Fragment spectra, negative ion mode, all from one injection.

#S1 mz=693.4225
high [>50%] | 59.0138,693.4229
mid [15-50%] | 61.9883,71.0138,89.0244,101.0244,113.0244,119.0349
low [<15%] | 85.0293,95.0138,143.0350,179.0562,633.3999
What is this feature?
Composition C38H61O11-; not identified further. Confidence 0.95. CE 27.5.
Peak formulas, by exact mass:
  m/z 59.0138 C2H3O2-
  m/z 71.0138 C3H3O2-
  m/z 85.0293 C4H5O2-
  m/z 89.0244 C3H5O3-
  m/z 101.0244 C4H5O3-
  m/z 113.0244 C5H5O3-
  m/z 119.0349 C4H7O4-
  m/z 179.0562 C6H11O6-
  m/z 633.3999 C36H57O9- (C2H4O2 lost)
  m/z 693.4229 C38H61O11- precursor

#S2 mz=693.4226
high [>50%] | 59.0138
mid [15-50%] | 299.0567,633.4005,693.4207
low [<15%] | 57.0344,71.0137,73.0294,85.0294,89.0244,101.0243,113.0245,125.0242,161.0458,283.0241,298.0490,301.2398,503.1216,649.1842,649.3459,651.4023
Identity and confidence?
Composition C38H61O11-; not identified further. Confidence 0.95. CE 27.5.
Peak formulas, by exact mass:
  m/z 59.0138 C2H3O2-
  m/z 71.0137 C3H3O2-
  m/z 73.0294 C3H5O2-
  m/z 85.0294 C4H5O2-
  m/z 101.0243 C4H5O3-
  m/z 113.0245 C5H5O3-
  m/z 125.0242 C6H5O3-
  m/z 298.0490 C16H10O6-•
  m/z 299.0567 C16H11O6-
  m/z 301.2398 C17H33O4-
  m/z 633.4005 C36H57O9- (C2H4O2 lost)
  m/z 693.4207 C38H61O11- precursor

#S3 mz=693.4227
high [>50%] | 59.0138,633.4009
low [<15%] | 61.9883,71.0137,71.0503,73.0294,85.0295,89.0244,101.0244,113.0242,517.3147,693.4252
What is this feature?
Composition C38H61O11-; not identified further. Confidence 0.95. CE 27.5.
Peak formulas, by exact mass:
  m/z 59.0138 C2H3O2-
  m/z 71.0137 C3H3O2-
  m/z 73.0294 C3H5O2-
  m/z 85.0295 C4H5O2-
  m/z 89.0244 C3H5O3-
  m/z 101.0244 C4H5O3-
  m/z 113.0242 C5H5O3-
  m/z 633.4009 C36H57O9- (C2H4O2 lost)
  m/z 693.4252 C38H61O11- precursor

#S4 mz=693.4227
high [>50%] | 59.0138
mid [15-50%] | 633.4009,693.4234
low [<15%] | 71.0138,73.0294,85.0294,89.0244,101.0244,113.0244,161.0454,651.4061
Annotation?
Composition C38H61O11-; not identified further. Confidence 0.95. CE 27.5.
Peak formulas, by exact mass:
  m/z 59.0138 C2H3O2-
  m/z 71.0138 C3H3O2-
  m/z 73.0294 C3H5O2-
  m/z 85.0294 C4H5O2-
  m/z 101.0244 C4H5O3-
  m/z 113.0244 C5H5O3-
  m/z 161.0454 C6H9O5-
  m/z 633.4009 C36H57O9- (C2H4O2 lost)
  m/z 693.4234 C38H61O11- precursor

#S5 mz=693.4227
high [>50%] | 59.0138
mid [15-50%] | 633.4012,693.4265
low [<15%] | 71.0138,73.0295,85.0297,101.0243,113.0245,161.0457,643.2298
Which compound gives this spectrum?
Composition C38H61O11-; not identified further. Confidence 0.95. CE 27.5.
Peak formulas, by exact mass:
  m/z 59.0138 C2H3O2-
  m/z 71.0138 C3H3O2-
  m/z 101.0243 C4H5O3-
  m/z 113.0245 C5H5O3-
  m/z 633.4012 C36H57O9- (C2H4O2 lost)
  m/z 693.4265 C38H61O11- precursor

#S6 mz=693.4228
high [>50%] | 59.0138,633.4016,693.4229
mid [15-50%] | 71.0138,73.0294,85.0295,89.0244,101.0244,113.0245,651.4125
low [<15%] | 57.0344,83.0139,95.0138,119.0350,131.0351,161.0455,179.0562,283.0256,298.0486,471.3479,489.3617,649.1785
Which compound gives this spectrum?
Composition C38H61O11-; not identified further. Confidence 0.95. CE 27.5.
Peak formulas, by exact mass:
  m/z 59.0138 C2H3O2-
  m/z 71.0138 C3H3O2-
  m/z 73.0294 C3H5O2-
  m/z 83.0139 C4H3O2-
  m/z 85.0295 C4H5O2-
  m/z 89.0244 C3H5O3-
  m/z 95.0138 C5H3O2-
  m/z 101.0244 C4H5O3-
  m/z 113.0245 C5H5O3-
  m/z 119.0350 C4H7O4-
  m/z 161.0455 C6H9O5-
  m/z 633.4016 C36H57O9- (C2H4O2 lost)
  m/z 651.4125 C36H59O10- (C2H2O lost)
  m/z 693.4229 C38H61O11- precursor

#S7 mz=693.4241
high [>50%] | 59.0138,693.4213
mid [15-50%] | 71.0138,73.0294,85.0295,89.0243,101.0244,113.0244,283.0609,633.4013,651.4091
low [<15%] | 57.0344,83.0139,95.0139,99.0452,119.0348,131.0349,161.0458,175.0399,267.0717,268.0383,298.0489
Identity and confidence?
Composition C38H61O11-; not identified further. Confidence 0.95. CE 27.5.
Peak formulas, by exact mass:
  m/z 57.0344 C3H5O-
  m/z 59.0138 C2H3O2-
  m/z 71.0138 C3H3O2-
  m/z 73.0294 C3H5O2-
  m/z 83.0139 C4H3O2-
  m/z 85.0295 C4H5O2-
  m/z 89.0243 C3H5O3-
  m/z 95.0139 C5H3O2-
  m/z 101.0244 C4H5O3-
  m/z 113.0244 C5H5O3-
  m/z 119.0348 C4H7O4-
  m/z 161.0458 C6H9O5-
  m/z 175.0399 C10H7O3-
  m/z 267.0717 C9H15O9-
  m/z 283.0609 C16H11O5-
  m/z 633.4013 C36H57O9- (C2H4O2 lost)
  m/z 693.4213 C38H61O11- precursor

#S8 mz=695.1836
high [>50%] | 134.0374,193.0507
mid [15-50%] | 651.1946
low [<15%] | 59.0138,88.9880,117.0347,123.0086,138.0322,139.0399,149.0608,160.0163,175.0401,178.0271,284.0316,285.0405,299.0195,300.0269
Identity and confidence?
Likely formula C31H36O18 ([M-H]-, ion C31H35O18-). Confidence 0.90. CE 27.5.
Peak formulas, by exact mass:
  m/z 59.0138 C2H3O2-
  m/z 117.0347 C8H5O-
  m/z 134.0374 C8H6O2-•
  m/z 139.0399 C7H7O3-
  m/z 149.0608 C9H9O2-
  m/z 175.0401 C10H7O3-
  m/z 178.0271 C9H6O4-•
  m/z 193.0507 C10H9O4-
  m/z 285.0405 C15H9O6-
  m/z 651.1946 C30H35O16- (CO2 lost)

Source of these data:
Organism listed for the study: Astragalus membranaceus
MS platform: Q Exactive
Data set: Reference metabolome of Astragalus membranaceus, several tissues, redundant spectra removed
